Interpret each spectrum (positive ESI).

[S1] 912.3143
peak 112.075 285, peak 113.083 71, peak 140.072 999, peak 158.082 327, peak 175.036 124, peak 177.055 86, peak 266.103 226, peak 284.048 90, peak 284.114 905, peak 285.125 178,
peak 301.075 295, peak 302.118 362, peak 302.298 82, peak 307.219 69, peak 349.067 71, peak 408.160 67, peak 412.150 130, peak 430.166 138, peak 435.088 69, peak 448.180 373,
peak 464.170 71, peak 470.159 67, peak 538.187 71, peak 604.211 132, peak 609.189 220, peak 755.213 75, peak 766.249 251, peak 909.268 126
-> Unknown. Eluted at 172 s.

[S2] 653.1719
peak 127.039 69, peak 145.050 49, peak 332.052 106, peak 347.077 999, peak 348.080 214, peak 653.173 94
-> Main product ions: 347.077 C17H15O8+, 127.039 C6H7O3+. Ion formula C29H33O17+; adduct and structure open. Eluted at 179 s.

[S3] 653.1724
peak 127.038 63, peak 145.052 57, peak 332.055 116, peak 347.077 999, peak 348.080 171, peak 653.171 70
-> Ion formula C29H33O17+; adduct and structure open. Eluted at 182 s.

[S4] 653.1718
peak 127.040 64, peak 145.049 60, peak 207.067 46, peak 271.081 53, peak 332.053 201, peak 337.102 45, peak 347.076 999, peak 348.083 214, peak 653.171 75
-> Main product ions: 347.076 C17H15O8+, 271.081 C12H15O7+, 145.049 C6H9O4+, 127.040 C6H7O3+. Ion formula C29H33O17+; adduct and structure open. Eluted at 184 s.

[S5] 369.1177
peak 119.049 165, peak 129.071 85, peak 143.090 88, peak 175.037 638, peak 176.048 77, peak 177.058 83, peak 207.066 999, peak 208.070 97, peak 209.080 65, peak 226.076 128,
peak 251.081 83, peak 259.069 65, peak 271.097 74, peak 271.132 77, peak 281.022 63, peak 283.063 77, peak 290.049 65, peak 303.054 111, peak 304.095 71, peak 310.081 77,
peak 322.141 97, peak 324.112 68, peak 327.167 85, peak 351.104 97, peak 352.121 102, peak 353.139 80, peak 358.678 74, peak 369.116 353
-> Fragments: 351.104 C17H19O8+, 207.066 C11H11O4+, 175.037 C10H7O3+, 119.049 C8H7O+. Ion C17H21O9+, likely [M+H]+ of C17H20O9; structure open. Eluted at 193 s.

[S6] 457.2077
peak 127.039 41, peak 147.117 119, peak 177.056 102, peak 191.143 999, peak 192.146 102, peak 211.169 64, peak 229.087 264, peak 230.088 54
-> Assigned ions: 229.087 C14H13O3+, 211.169 C13H23O2+, 191.143 C13H19O+, 147.117 C11H15+. Ion formula C22H33O10+; adduct and structure open. Eluted at 200 s.

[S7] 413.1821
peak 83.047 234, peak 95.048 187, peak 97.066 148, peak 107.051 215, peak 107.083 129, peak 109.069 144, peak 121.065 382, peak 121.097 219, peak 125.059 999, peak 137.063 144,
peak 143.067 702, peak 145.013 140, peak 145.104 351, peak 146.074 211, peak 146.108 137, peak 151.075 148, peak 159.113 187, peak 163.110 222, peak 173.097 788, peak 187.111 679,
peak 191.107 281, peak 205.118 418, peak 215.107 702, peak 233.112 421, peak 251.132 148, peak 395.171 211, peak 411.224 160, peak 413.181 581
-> Main product ions: 215.107 C14H15O2+, 191.107 C12H15O2+, 187.111 C13H15O+, 173.097 C12H13O+, 125.059 C7H9O2+, 121.065 C8H9O+. Ion formula C20H29O9+; adduct and structure open. Eluted at 210 s.

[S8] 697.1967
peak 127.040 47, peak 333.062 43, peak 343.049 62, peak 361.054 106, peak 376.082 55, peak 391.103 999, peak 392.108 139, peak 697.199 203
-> Assigned ions: 391.103 C19H19O9+, 361.054 C17H13O9+, 343.049 C10H15O13+, 127.040 C6H7O3+. Ion C31H37O18+, likely [M+H]+ of C31H36O18; structure open. Eluted at 229 s.
Chance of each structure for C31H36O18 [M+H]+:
- COc1cc(-c2oc3c(OC)c(O)c(OC)c(OC)c3c(=O)c2OC2OC(COC(=O)CC(C)(O)CC(=O)O)C(O)C(O)C2O)ccc1O, p=26%
- something else, p=74%

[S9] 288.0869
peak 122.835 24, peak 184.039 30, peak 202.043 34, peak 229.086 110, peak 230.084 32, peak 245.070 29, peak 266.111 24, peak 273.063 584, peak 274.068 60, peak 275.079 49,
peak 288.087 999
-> Main product ions: 229.086 C14H13O3+, 184.039 C11H6NO2+. Ion C15H14NO5+, likely [M+H]+ of C15H13NO5; structure open. Eluted at 251 s.

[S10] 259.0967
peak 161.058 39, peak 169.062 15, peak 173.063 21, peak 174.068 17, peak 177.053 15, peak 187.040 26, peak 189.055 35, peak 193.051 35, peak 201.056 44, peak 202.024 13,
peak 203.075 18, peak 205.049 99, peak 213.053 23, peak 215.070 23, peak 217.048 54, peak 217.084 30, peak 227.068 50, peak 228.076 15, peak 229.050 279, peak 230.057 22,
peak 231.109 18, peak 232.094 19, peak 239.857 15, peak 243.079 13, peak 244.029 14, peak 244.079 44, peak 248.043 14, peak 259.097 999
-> Main product ions: 229.050 C13H9O4+, 217.048 C12H9O4+, 205.049 C11H9O4+, 161.058 C10H9O2+. Ion C15H15O4+, likely [M+H]+ of C15H14O4; structure open. Eluted at 254 s.
Chance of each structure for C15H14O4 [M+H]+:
- Xanthoxyletin, COc1c2c(cc3oc(=O)ccc13)OC(C)(C)C=C2, p=24%
- 5-Methoxyseselin, COc1cc2c(c3oc(=O)ccc13)C=CC(C)(C)O2, p=7%
- something else, p=69%

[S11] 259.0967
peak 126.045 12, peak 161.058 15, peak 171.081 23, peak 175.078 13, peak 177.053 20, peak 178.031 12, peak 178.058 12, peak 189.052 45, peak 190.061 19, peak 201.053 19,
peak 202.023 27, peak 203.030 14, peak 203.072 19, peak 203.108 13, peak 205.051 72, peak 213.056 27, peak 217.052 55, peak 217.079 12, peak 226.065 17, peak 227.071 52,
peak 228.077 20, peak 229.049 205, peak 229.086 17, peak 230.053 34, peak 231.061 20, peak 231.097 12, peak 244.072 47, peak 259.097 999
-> Ion C15H15O4+, likely [M+H]+ of C15H14O4; structure open. Eluted at 256 s.
Chance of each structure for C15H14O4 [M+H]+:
- Xanthoxyletin, COc1c2c(cc3oc(=O)ccc13)OC(C)(C)C=C2, p=24%
- 5-Methoxyseselin, COc1cc2c(c3oc(=O)ccc13)C=CC(C)(C)O2, p=7%
- something else, p=69%

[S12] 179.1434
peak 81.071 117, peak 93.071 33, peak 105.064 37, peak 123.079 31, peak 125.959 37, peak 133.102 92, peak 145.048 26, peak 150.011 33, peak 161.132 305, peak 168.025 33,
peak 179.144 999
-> Fragment formulas: 161.132 C12H17+, 133.102 C10H13+, 123.079 C8H11O+, 81.071 C6H9+. Ion C12H19O+, likely [M+H]+ of C12H18O; structure open. Eluted at 261 s.
Chance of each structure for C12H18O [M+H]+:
- 2-cyclohexylidenecyclohexan-1-one, O=C1CCCCC1=C1CCCCC1, p=28%
- tetracyclo[6.2.1.13,6.02,7]dodecan-2-ol, OC12C3CCC(C3)C1C1CCC2C1, p=5%
- something else, p=67%

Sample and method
Species: Citrus sinensis
Instrument: maXis 4G
Preparation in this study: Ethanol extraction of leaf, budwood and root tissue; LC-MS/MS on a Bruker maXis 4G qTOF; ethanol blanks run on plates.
Sample metadata: material: Leaf; genotype: rootstock Swingle; setting: orchard grove; health: Sick; strain: Valencia scion; disease rating: 4; extract: ethanol
Dataset: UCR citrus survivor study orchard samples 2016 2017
